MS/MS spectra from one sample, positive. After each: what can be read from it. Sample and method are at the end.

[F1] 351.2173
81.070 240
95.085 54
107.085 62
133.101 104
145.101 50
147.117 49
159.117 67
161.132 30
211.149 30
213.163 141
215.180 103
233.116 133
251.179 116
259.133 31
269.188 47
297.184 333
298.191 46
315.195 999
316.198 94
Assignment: C20H31O5+; most likely C20H30O5 as [M+H]+. No structure assigned. Elutes at 3.7 min.
Fragment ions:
  m/z 81.070 C6H9+
  m/z 95.085 C7H11+
  m/z 107.085 C8H11+
  m/z 133.101 C10H13+
  m/z 145.101 C11H13+
  m/z 147.117 C11H15+
  m/z 159.117 C12H15+
  m/z 213.163 C16H21+
  m/z 215.180 C16H23+
  m/z 251.179 C19H23+
  m/z 297.184 C20H25O2+ (3 H2O lost)
  m/z 315.195 C20H27O3+ (2 H2O lost)

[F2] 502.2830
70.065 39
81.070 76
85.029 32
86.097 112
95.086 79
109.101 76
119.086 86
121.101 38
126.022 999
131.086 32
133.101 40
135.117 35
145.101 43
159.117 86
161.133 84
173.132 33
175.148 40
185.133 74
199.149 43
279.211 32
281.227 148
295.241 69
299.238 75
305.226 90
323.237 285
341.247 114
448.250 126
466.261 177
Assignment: C25H44NO7S+; most likely C25H43NO7S as [M+H]+. No structure assigned. Elutes at 3.4 min.
Chance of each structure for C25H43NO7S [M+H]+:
  CC(CC(=O)NCCS(=O)(=O)O)C1CCC2C3C(O)C(O)C4CC(O)CCC4(C)C3CCC12C (in silico) (13%)
  CC(CC(=O)NCCS(=O)(=O)O)C1CCC2C3C(O)CC4CC(O)CCC4(C)C3CC(O)C12C (6%)
  CC12CCC(O)CC1CC(O)C1C2CCC2(C)C(C(CO)CC(=O)NCCS(=O)(=O)O)CCC12 (in silico) (3%)
  none of these (78%)
Fragment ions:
  m/z 81.070 C6H9+
  m/z 86.097 C5H12N+
  m/z 95.086 C7H11+
  m/z 109.101 C8H13+
  m/z 119.086 C9H11+
  m/z 126.022 C2H8NO3S+
  m/z 133.101 C10H13+
  m/z 145.101 C11H13+
  m/z 159.117 C12H15+
  m/z 161.133 C12H17+
  m/z 175.148 C13H19+
  m/z 185.133 C14H17+
  m/z 199.149 C15H19+
  m/z 295.241 C22H31+
  m/z 299.238 C21H31O+
  m/z 305.226 C23H29+
  m/z 323.237 C23H31O+
  m/z 341.247 C23H33O2+
  m/z 448.250 C25H38NO4S+ (3 H2O lost)
  m/z 466.261 C25H40NO5S+ (2 H2O lost)

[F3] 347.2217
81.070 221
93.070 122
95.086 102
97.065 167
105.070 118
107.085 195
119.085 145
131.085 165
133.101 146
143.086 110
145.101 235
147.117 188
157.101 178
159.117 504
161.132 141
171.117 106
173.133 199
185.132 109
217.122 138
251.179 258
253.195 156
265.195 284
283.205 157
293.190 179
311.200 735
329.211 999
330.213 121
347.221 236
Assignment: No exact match. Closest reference: Digitoxigenin, CC12CCC(O)CC1CCC1C2CCC2(C)C(C3=CC(=O)OC3)CCC12O ([M+H]+ 375.2530), shifted by -28.0313 (-C2H4). So [M+H]+ of C21H30O4. The scaffold is a hypothesis. Elutes at 3.4 min.
Fragment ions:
  m/z 81.070 C6H9+
  m/z 93.070 C7H9+
  m/z 95.086 C7H11+
  m/z 105.070 C8H9+
  m/z 107.085 C8H11+
  m/z 119.085 C9H11+
  m/z 131.085 C10H11+
  m/z 133.101 C10H13+
  m/z 143.086 C11H11+
  m/z 145.101 C11H13+
  m/z 147.117 C11H15+
  m/z 157.101 C12H13+
  m/z 159.117 C12H15+
  m/z 161.132 C12H17+
  m/z 171.117 C13H15+
  m/z 173.133 C13H17+
  m/z 185.132 C14H17+
  m/z 217.122 C14H17O2+
  m/z 251.179 C19H23+ (C2H8O4 lost)
  m/z 265.195 C20H25+ (CH6O4 lost)
  m/z 293.190 C21H25O+ (3 H2O lost)
  m/z 311.200 C21H27O2+ (2 H2O lost)
  m/z 329.211 C21H29O3+ (H2O lost)
  m/z 347.221 C21H31O4+ precursor

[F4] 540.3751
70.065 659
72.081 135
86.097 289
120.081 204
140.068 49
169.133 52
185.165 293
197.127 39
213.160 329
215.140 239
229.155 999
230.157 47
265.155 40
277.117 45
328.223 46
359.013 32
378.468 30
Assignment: C27H50N5O6+; most likely C27H49N5O6 as [M+H]+. No structure assigned. Elutes at 3.4 min.
Fragment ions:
  m/z 70.065 C4H8N+
  m/z 72.081 C4H10N+
  m/z 86.097 C5H12N+
  m/z 120.081 C8H10N+
  m/z 169.133 C9H17N2O+
  m/z 185.165 C10H21N2O+
  m/z 213.160 C11H21N2O2+
  m/z 215.140 C10H19N2O3+
  m/z 229.155 C11H21N2O3+
  m/z 277.117 C14H17N2O4+
  m/z 328.223 C16H30N3O4+

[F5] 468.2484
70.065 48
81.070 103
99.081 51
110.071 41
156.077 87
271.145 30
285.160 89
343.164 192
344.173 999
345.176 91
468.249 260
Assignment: Ion formula C26H34N3O5+; adduct and structure open. Possibly formed in the source. Elutes at 3.6 min.
Fragment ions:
  m/z 70.065 C4H8N+
  m/z 81.070 C6H9+
  m/z 99.081 C6H11O+
  m/z 110.071 C5H8N3+
  m/z 156.077 C6H10N3O2+
  m/z 285.160 C17H21N2O2+
  m/z 343.164 C19H23N2O4+
  m/z 344.173 C19H24N2O4+•
  m/z 468.249 C26H34N3O5+ precursor

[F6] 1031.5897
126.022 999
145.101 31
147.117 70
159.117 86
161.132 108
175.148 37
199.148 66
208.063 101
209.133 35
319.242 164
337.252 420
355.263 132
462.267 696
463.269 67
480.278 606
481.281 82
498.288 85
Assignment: Ion formula C52H91N2O14S2+; adduct and structure open. Class: Steroids and steroid derivatives. Elutes at 3.7 min.
Chance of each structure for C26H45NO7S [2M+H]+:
  taurohyocholic acid, CC(CCC(=O)NCCS(=O)(=O)O)C1CCC2C3C(O)C(O)C4CC(O)CCC4(C)C3CCC12C (30%)
  none of these (70%)
Fragment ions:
  m/z 126.022 C2H8NO3S+
  m/z 147.117 C11H15+
  m/z 159.117 C12H15+
  m/z 161.132 C12H17+
  m/z 199.148 C15H19+
  m/z 208.063 C7H14NO4S+
  m/z 355.263 C24H35O2+
  m/z 462.267 C26H40NO4S+
  m/z 480.278 C26H42NO5S+

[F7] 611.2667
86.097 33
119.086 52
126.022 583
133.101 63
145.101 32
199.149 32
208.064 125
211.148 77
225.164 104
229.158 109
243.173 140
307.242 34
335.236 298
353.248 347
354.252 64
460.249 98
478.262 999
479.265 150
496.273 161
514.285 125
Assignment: C26H47N2O10S2+; most likely C26H43NO10S2 as [M+NH4]+. No structure assigned. Class: Steroids and steroid derivatives. Elutes at 3.5 min.
Chance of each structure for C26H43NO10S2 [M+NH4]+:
  Taurocholenate sulfate, CC(C=CC(=O)NCCS(=O)(=O)O)C1CCC2C3C(O)CC4CC(OS(=O)(=O)O)CCC4(C)C3CC(O)C12C (10%)
  CC(CCC(=O)NCCS(=O)(=O)O)C1CCC2C3C(OS(=O)(=O)O)CC4CC(=O)CCC4(C)C3CC(O)C12C (in silico) (7%)
  CC(CCC(=O)NCCS(=O)(=O)O)C1CCC2C3C(O)CC4CC(=O)CCC4(C)C3CC(OS(=O)(=O)O)C12C (in silico) (4%)
  none of these (79%)
Fragment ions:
  m/z 119.086 C9H11+
  m/z 126.022 C2H8NO3S+
  m/z 133.101 C10H13+
  m/z 208.064 C7H14NO4S+
  m/z 211.148 C16H19+
  m/z 225.164 C17H21+
  m/z 229.158 C16H21O+
  m/z 243.173 C17H23O+
  m/z 514.285 C26H44NO7S+ (H3NO3S lost)

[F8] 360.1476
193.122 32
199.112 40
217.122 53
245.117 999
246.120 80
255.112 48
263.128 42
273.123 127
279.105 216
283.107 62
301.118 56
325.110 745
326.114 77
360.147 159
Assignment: C16H26NO6S+; most likely C16H22O6S as [M+NH4]+. No structure assigned. Elutes at 3.4 min.
Chance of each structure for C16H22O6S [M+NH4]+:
  C=C1CC(O)C2C(CS(=O)OC)C(=O)OC2C2C(C)C(=O)CC12 (15%)
  CC1CC2OC(=O)C(CS(C)(=O)=O)C2C(O)C2(C)C(=O)C=CC12 (7%)
  C=C1CC(O)C2C(CS(C)(=O)=O)C(=O)OC2C2C(C)C(=O)CC12 (7%)
  none of these (71%)
Fragment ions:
  m/z 217.122 C14H17O2+
  m/z 245.117 C15H17O3+
  m/z 263.128 C15H19O4+ (CH7NO2S lost)
  m/z 279.105 C15H19O3S+ (CH7NO3 lost)
  m/z 325.110 C16H21O5S+ (H2O + NH3 lost)
  m/z 360.147 C16H26NO6S+ precursor

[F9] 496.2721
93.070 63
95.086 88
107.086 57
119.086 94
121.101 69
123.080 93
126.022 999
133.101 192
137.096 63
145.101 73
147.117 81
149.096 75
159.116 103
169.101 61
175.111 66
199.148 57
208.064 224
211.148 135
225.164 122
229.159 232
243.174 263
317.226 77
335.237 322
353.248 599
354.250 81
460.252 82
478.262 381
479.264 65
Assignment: Ion formula C26H42NO6S+; adduct and structure open. Class: Steroids and steroid derivatives. May be an in-source fragment of F7. Elutes at 3.5 min.
Fragment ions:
  m/z 93.070 C7H9+
  m/z 95.086 C7H11+
  m/z 107.086 C8H11+
  m/z 119.086 C9H11+
  m/z 121.101 C9H13+
  m/z 123.080 C8H11O+
  m/z 126.022 C2H8NO3S+
  m/z 133.101 C10H13+
  m/z 137.096 C9H13O+
  m/z 145.101 C11H13+
  m/z 147.117 C11H15+
  m/z 149.096 C10H13O+
  m/z 159.116 C12H15+
  m/z 169.101 C13H13+
  m/z 175.111 C12H15O+
  m/z 199.148 C15H19+
  m/z 208.064 C7H14NO4S+
  m/z 211.148 C16H19+
  m/z 225.164 C17H21+
  m/z 229.159 C16H21O+
  m/z 243.174 C17H23O+
  m/z 317.226 C24H29+
  m/z 335.237 C24H31O+
  m/z 353.248 C24H33O2+
  m/z 460.252 C26H38NO4S+ (2 H2O lost)
  m/z 478.262 C26H40NO5S+ (H2O lost)

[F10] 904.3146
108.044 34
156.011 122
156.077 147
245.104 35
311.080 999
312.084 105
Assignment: No annotation. Elutes at 3.7 min.

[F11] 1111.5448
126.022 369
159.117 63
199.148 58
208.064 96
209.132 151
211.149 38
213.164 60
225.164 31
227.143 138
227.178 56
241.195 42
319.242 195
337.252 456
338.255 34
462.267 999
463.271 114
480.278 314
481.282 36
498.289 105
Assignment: No annotation. Elutes at 3.7 min.

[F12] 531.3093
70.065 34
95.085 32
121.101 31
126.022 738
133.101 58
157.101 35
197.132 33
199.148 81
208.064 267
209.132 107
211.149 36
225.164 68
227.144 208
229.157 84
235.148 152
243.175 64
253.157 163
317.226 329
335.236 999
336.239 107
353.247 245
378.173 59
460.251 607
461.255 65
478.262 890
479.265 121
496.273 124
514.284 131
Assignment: Ion formula C26H47N2O7S+; adduct and structure open. Elutes at 3.6 min.
Fragment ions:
  m/z 126.022 C2H8NO3S+
  m/z 133.101 C10H13+
  m/z 199.148 C15H19+
  m/z 208.064 C7H14NO4S+
  m/z 225.164 C17H21+
  m/z 227.144 C16H19O+
  m/z 243.175 C17H23O+
  m/z 253.157 C10H25N2O3S+
  m/z 460.251 C26H38NO4S+ (H9NO3 lost)
  m/z 478.262 C26H40NO5S+ (2 H2O + NH3 lost)
  m/z 496.273 C26H42NO6S+ (H2O + NH3 lost)
  m/z 514.284 C26H44NO7S+ (NH3 lost)

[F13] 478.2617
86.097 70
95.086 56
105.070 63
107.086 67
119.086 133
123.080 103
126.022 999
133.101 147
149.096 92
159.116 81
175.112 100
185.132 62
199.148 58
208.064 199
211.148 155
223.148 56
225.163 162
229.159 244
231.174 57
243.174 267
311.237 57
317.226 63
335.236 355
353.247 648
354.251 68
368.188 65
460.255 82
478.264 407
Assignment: Ion formula C26H40NO5S+; adduct and structure open. Co-elutes with F7, which gives this ion as a fragment: possibly formed in the source. Elutes at 3.6 min.
Fragment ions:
  m/z 86.097 C5H12N+
  m/z 95.086 C7H11+
  m/z 105.070 C8H9+
  m/z 107.086 C8H11+
  m/z 119.086 C9H11+
  m/z 123.080 C8H11O+
  m/z 126.022 C2H8NO3S+
  m/z 133.101 C10H13+
  m/z 149.096 C10H13O+
  m/z 159.116 C12H15+
  m/z 175.112 C12H15O+
  m/z 185.132 C14H17+
  m/z 199.148 C15H19+
  m/z 208.064 C7H14NO4S+
  m/z 211.148 C16H19+
  m/z 223.148 C17H19+
  m/z 225.163 C17H21+
  m/z 229.159 C16H21O+
  m/z 231.174 C16H23O+
  m/z 243.174 C17H23O+
  m/z 311.237 C22H31O+
  m/z 317.226 C24H29+
  m/z 335.236 C24H31O+
  m/z 353.247 C24H33O2+
  m/z 368.188 C19H30NO4S+
  m/z 478.264 C26H40NO5S+ precursor

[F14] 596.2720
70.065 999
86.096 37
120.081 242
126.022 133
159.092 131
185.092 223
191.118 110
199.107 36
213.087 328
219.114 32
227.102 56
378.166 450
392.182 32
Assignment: C30H38N5O8+; most likely C30H37N5O8 as [M+H]+. No structure assigned. Class: Polypeptides. Elutes at 3.5 min.
Chance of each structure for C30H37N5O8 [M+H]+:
  CC(N)C(=O)NC(Cc1ccccc1)C(=O)N1CCCC1C(=O)NC(CC(=O)O)C(=O)NC(Cc1ccccc1)C(=O)O (in silico) (15%)
  CC(NC(=O)C(N)Cc1ccccc1)C(=O)N1CCCC1C(=O)NC(CC(=O)O)C(=O)NC(Cc1ccccc1)C(=O)O (in silico) (4%)
  none of these (81%)
Fragment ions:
  m/z 70.065 C4H8N+
  m/z 120.081 C8H10N+
  m/z 159.092 C10H11N2+
  m/z 185.092 C8H13N2O3+
  m/z 191.118 C11H15N2O+
  m/z 213.087 C9H13N2O4+
  m/z 227.102 C10H15N2O4+
  m/z 378.166 C18H24N3O6+

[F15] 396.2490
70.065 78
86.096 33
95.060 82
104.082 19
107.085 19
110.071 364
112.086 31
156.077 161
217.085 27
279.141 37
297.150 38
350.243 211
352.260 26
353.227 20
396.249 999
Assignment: C20H34N3O5+; most likely C20H33N3O5 as [M+H]+. No structure assigned. Class: Carboxylic acids and derivatives. Elutes at 3.5 min.
Chance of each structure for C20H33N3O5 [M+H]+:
  O=C(O)CCCCCCCCCCCCC(=O)NC(Cc1cnc[nH]1)C(=O)O (in silico) (20%)
  none of these (80%)
Fragment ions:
  m/z 70.065 C4H8N+
  m/z 86.096 C5H12N+
  m/z 95.060 C5H7N2+
  m/z 104.082 C3H10N3O+
  m/z 107.085 C8H11+
  m/z 110.071 C5H8N3+
  m/z 112.086 C5H10N3+
  m/z 156.077 C6H10N3O2+
  m/z 350.243 C19H32N3O3+ (CH2O2 lost)
  m/z 352.260 C19H34N3O3+ (CO2 lost)
  m/z 396.249 C20H34N3O5+ precursor

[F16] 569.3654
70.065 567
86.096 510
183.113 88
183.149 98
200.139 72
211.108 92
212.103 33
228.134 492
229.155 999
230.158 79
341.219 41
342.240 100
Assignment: C27H49N6O7+; most likely C27H48N6O7 as [M+H]+. No structure assigned. Elutes at 3.5 min.
Fragment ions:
  m/z 70.065 C4H8N+
  m/z 86.096 C5H12N+
  m/z 183.113 C9H15N2O2+
  m/z 183.149 C10H19N2O+
  m/z 200.139 C9H18N3O2+
  m/z 211.108 C10H15N2O3+
  m/z 228.134 C10H18N3O3+
  m/z 229.155 C11H21N2O3+
  m/z 341.219 C16H29N4O4+
  m/z 342.240 C17H32N3O4+

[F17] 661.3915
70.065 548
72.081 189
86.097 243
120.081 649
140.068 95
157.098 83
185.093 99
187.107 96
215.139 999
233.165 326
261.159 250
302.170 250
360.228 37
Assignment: C33H53N6O8+; most likely C33H52N6O8 as [M+H]+. No structure assigned. Class: Polypeptides. Elutes at 3.4 min.
Chance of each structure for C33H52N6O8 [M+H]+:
  CC(C)CC(NC(=O)C(N)Cc1ccccc1)C(=O)NC(C(=O)NC(CO)C(=O)N1CCCC1C(=O)NC(C(=O)O)C(C)C)C(C)C (in silico) (14%)
  none of these (86%)
Fragment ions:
  m/z 70.065 C4H8N+
  m/z 72.081 C4H10N+
  m/z 86.097 C5H12N+
  m/z 120.081 C8H10N+
  m/z 157.098 C7H13N2O2+
  m/z 185.093 C8H13N2O3+
  m/z 187.107 C8H15N2O3+
  m/z 215.139 C10H19N2O3+
  m/z 233.165 C14H21N2O+
  m/z 261.159 C15H21N2O2+
  m/z 302.170 C13H24N3O5+

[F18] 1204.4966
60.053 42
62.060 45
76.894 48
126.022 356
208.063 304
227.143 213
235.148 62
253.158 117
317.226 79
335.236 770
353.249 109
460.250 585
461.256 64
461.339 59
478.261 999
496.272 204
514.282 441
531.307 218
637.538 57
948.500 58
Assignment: Not annotated. Elutes at 3.6 min.

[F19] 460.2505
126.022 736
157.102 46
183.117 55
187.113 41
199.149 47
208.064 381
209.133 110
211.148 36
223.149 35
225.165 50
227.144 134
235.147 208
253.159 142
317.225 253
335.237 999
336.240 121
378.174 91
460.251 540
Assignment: Ion formula probably C26H38NO4S+. May be an in-source fragment of F18. Elutes at 3.6 min.
Fragment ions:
  m/z 126.022 C2H8NO3S+
  m/z 157.102 C12H13+
  m/z 183.117 C14H15+
  m/z 187.113 C13H15O+
  m/z 199.149 C15H19+
  m/z 208.064 C7H14NO4S+
  m/z 209.133 C16H17+
  m/z 227.144 C16H19O+
  m/z 235.147 C18H19+
  m/z 253.159 C18H21O+
  m/z 317.225 C24H29+
  m/z 335.237 C24H31O+
  m/z 378.174 C20H28NO4S+ (C6H10 lost)
  m/z 460.251 C26H38NO4S+ precursor

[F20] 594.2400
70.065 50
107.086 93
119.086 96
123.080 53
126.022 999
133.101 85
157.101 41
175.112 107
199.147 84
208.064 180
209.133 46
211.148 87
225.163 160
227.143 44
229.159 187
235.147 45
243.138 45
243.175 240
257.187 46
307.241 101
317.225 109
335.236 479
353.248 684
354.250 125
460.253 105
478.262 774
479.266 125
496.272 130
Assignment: C26H44NO10S2+; most likely C26H43NO10S2 as [M+H]+. No structure assigned. Class: Steroids and steroid derivatives. Elutes at 3.5 min.
Chance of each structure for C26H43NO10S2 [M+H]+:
  CC(CCC(=O)NCCS(=O)(=O)O)C1CCC2C3C(OS(=O)(=O)O)CC4CC(=O)CCC4(C)C3CC(O)C12C (in silico) (8%)
  CC(CCC(=O)NCCS(=O)(=O)O)C1CCC2C3C(O)C=C4CC(OS(=O)(=O)O)CCC4(C)C3CC(O)C12C (7%)
  CC(CCC(=O)NCCS(=O)(=O)O)C1CCC2C3C(O)CC4CC(=O)CCC4(C)C3CC(OS(=O)(=O)O)C12C (in silico) (6%)
  none of these (79%)
Fragment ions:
  m/z 70.065 C4H8N+
  m/z 107.086 C8H11+
  m/z 119.086 C9H11+
  m/z 123.080 C8H11O+
  m/z 126.022 C2H8NO3S+
  m/z 133.101 C10H13+
  m/z 157.101 C12H13+
  m/z 175.112 C12H15O+
  m/z 199.147 C15H19+
  m/z 208.064 C7H14NO4S+
  m/z 209.133 C16H17+
  m/z 211.148 C16H19+
  m/z 225.163 C17H21+
  m/z 227.143 C16H19O+
  m/z 229.159 C16H21O+
  m/z 235.147 C18H19+
  m/z 243.138 C16H19O2+
  m/z 243.175 C17H23O+
  m/z 307.241 C23H31+
  m/z 317.225 C24H29+
  m/z 335.236 C24H31O+
  m/z 353.248 C24H33O2+
  m/z 478.262 C22H40NO10+
  m/z 496.272 C26H42NO6S+ (H2O4S lost)

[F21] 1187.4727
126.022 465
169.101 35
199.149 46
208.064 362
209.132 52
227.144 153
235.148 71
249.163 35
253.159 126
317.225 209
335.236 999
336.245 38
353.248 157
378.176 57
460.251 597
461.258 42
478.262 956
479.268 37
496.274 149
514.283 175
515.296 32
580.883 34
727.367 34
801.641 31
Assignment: Unknown. Elutes at 3.6 min.

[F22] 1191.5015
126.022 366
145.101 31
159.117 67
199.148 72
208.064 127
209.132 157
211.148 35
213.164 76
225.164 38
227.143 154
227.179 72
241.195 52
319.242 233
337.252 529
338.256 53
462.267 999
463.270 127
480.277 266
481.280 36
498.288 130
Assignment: Unknown. Elutes at 3.7 min.

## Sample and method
Organism or sample type: Mus musculus
Mass spectrometer: Q Exactive
Study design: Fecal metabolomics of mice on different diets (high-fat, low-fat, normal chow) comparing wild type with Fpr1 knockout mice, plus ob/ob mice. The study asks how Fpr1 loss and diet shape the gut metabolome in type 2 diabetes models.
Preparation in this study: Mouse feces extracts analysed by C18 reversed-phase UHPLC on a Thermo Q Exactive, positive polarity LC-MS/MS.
Medium: high-fat diet
Material: feces
Title: SEED - Fpr1
Tags: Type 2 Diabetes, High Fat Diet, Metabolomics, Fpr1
